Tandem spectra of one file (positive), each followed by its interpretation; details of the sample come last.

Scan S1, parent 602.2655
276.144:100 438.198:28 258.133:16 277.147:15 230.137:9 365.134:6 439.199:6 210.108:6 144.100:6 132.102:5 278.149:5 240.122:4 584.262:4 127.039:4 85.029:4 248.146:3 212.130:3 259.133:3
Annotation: Ion C24H44NO16+, likely [M+H]+ of C24H43NO16; structure open. (p = 0.97). Eluted at 0.7 min.
Peak formulas, by exact mass: 132.102 = C6H14NO2+ | 230.137 = C11H20NO4+ | 240.122 = C12H18NO4+ | 258.133 = C12H20NO5+ | 276.144 = C12H22NO6+ | 438.198 = C18H32NO11+ | 584.262 = C24H42NO15+ (H2O lost)

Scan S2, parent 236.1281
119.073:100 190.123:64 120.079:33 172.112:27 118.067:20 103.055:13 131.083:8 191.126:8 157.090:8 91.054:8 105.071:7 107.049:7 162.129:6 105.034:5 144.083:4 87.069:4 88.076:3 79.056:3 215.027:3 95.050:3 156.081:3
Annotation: Ion C13H18NO3+, likely [M+H]+ of C13H17NO3; structure open. Class: Carboxylic acids and derivatives. (p = 0.95). Eluted at 1.1 min.
Peak formulas, by exact mass: 91.054 = C7H7+ | 103.055 = C8H7+ | 105.034 = C7H5O+ | 105.071 = C8H9+ | 107.049 = C7H7O+ | 118.067 = C8H8N+ | 144.083 = C10H10N+ (C3H8O3 lost) | 162.129 = C11H16N+ (C2H2O3 lost) | 172.112 = C12H14N+ (CH2O2 + H2O lost) | 190.123 = C12H16NO+ (CH2O2 lost)
Candidates for C13H17NO3 [M+H]+, with the chance of each: CC(=O)C(C)NC(Cc1ccccc1)C(=O)O (in silico), p=0.19 | something else, p=0.81

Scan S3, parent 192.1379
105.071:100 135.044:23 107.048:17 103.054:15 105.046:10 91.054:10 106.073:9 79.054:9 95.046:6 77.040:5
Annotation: Composition C12H18NO+; not identified further. (p = 1.00). Eluted at 1.6 min.
Peak formulas, by exact mass: 77.040 = C6H5+ | 79.054 = C6H7+ | 91.054 = C7H7+ | 103.054 = C8H7+ (C4H11NO lost) | 105.071 = C8H9+ (C4H9NO lost) | 107.048 = C7H7O+ (C5H11N lost)

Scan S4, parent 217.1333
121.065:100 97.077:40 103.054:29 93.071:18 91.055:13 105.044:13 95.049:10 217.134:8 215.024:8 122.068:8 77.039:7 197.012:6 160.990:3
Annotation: Composition C13H17N2O+; not identified further. (p = 0.99). Eluted at 2.4 min.
Peak formulas, by exact mass: 77.039 = C6H5+ | 91.055 = C7H7+ | 93.071 = C7H9+ | 95.049 = C6H7O+ | 97.077 = C5H9N2+ | 103.054 = C8H7+ | 105.044 = C6H5N2+ | 121.065 = C8H9O+ (C5H8N2 lost) | 217.134 = C13H17N2O+ precursor

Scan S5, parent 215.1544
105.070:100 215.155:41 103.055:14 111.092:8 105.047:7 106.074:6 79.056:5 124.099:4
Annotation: Ion C14H19N2+, likely [M+H]+ of C14H18N2; structure open. (p = 0.83). Eluted at 3.5 min.
Peak formulas, by exact mass: 79.056 = C6H7+ | 103.055 = C8H7+ | 105.047 = C6H5N2+ | 105.070 = C8H9+ | 111.092 = C6H11N2+ | 215.155 = C14H19N2+ precursor

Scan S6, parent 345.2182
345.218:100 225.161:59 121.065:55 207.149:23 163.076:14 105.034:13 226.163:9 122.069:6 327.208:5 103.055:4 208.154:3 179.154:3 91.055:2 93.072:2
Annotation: Ion C20H29N2O3+, likely [M+H]+ of C20H28N2O3; structure open. (p = 0.90). Eluted at 3.6 min.
Peak formulas, by exact mass: 103.055 = C8H7+ | 105.034 = C7H5O+ | 121.065 = C8H9O+ | 163.076 = C10H11O2+ | 179.154 = C11H19N2+ | 207.149 = C12H19N2O+ | 225.161 = C12H21N2O2+ | 327.208 = C20H27N2O2+ (H2O lost) | 345.218 = C20H29N2O3+ precursor

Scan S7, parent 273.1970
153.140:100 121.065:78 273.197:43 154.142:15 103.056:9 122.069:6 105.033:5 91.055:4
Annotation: Composition C17H25N2O+; not identified further. (p = 0.99). Eluted at 3.6 min.
Peak formulas, by exact mass: 91.055 = C7H7+ | 103.056 = C8H7+ | 105.033 = C7H5O+ | 121.065 = C8H9O+ | 153.140 = C9H17N2+ | 273.197 = C17H25N2O+ precursor

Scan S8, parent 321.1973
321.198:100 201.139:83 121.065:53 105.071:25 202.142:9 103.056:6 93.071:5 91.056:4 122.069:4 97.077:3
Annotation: Composition C21H25N2O+; not identified further. (p = 0.99). Eluted at 4.0 min.
Peak formulas, by exact mass: 91.056 = C7H7+ | 93.071 = C7H9+ | 103.056 = C8H7+ | 105.071 = C8H9+ | 121.065 = C8H9O+ | 201.139 = C13H17N2+ | 321.198 = C21H25N2O+ precursor

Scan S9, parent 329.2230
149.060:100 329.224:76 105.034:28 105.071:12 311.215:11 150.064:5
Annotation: Best formula C20H28N2O2 as [M+H]+; not identified further. Eluted at 4.2 min.
Peak formulas, by exact mass: 105.034 = C7H5O+ | 105.071 = C8H9+ | 149.060 = C9H9O2+ | 311.215 = C20H27N2O+ (H2O lost) | 329.224 = C20H29N2O2+ precursor

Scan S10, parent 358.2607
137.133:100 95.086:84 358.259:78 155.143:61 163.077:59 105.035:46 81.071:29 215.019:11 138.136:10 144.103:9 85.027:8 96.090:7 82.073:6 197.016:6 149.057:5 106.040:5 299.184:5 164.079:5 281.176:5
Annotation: Composition C19H36NO5+; not identified further. (p = 1.00). Eluted at 4.7 min.
Peak formulas, by exact mass: 81.071 = C6H9+ | 85.027 = C4H5O2+ | 95.086 = C7H11+ | 105.035 = C7H5O+ | 137.133 = C10H17+ | 144.103 = C7H14NO2+ | 155.143 = C10H19O+ | 163.077 = C10H11O2+ | 281.176 = C16H25O4+ (C3H11NO lost) | 299.184 = C16H27O5+ (C3H9N lost) | 358.259 = C19H36NO5+ precursor

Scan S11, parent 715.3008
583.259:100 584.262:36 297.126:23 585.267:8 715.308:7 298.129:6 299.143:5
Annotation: Ion C38H43N4O10+, likely [M+H]+ of C38H42N4O10; structure open. Class: Tetrapyrroles and derivatives. (p = 0.96). Eluted at 5.0 min.
Peak formulas, by exact mass: 583.259 = C33H35N4O6+ | 715.308 = C38H43N4O10+ precursor

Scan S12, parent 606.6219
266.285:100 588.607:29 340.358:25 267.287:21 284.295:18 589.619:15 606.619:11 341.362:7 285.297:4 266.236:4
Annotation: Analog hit: Cer 40:1;O2 | [M+H]+ | delta -15.9949 | -O. Formula C40H79NO2, [M+H]+. The scaffold is a hypothesis. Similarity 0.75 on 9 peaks. Eluted at 9.9 min.
Peak formulas, by exact mass: 266.285 = C18H36N+ | 284.295 = C18H38NO+ | 340.358 = C22H46NO+ | 588.607 = C40H78NO+ (H2O lost) | 606.619 = C40H80NO2+ precursor

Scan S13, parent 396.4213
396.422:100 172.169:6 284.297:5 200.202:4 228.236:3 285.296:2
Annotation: Ion C26H54NO+, likely [M+H]+ of C26H53NO; structure open. (p = 0.92). Eluted at 10.3 min.
Peak formulas, by exact mass: 172.169 = C10H22NO+ | 200.202 = C12H26NO+ | 284.297 = C18H38NO+ | 396.422 = C26H54NO+ precursor
Candidates for C26H53NO [M+H]+, with the chance of each: N-octyloctadecanamide, CCCCCCCCCCCCCCCCCC(=O)NCCCCCCCC, p=0.28 | N-hexadecyldecanamide, CCCCCCCCCCCCCCCCNC(=O)CCCCCCCCC, p=0.15 | 16-methyl-N-octylheptadecanamide, CCCCCCCCNC(=O)CCCCCCCCCCCCCCC(C)C, p=0.09 | N,N-dimethyltetracosanamide, CCCCCCCCCCCCCCCCCCCCCCCC(=O)N(C)C, p=0.05 | something else, p=0.43

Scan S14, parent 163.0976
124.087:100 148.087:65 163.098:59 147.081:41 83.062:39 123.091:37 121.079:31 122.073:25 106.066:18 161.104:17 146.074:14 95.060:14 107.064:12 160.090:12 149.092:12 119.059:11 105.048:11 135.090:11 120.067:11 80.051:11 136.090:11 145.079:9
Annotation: Composition C8H11N4+; not identified further. (p = 0.98). Eluted at 12.2 min.
Peak formulas, by exact mass: 80.051 = C5H6N+ (C3H5N3 lost) | 83.062 = C4H7N2+ (C4H4N2 lost) | 95.060 = C5H7N2+ (C3H4N2 lost) | 106.066 = C7H8N+ (CH3N3 lost) | 119.059 = C7H7N2+ (CH4N2 lost) | 122.073 = C6H8N3+ (C2H3N lost) | 123.091 = C7H11N2+ (CN2 lost) | 124.087 = C6H10N3+ (C2HN lost) | 146.074 = C8H8N3+ (NH3 lost) | 163.098 = C8H11N4+ precursor

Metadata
Source: Homo sapiens
MS platform: maXis
Preparation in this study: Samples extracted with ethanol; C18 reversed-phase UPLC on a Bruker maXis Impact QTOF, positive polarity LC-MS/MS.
Material: feces
Clinical group: healthy late preterm infant
Method: C18 RP-UPLC maXis Impact positive mode
Tags: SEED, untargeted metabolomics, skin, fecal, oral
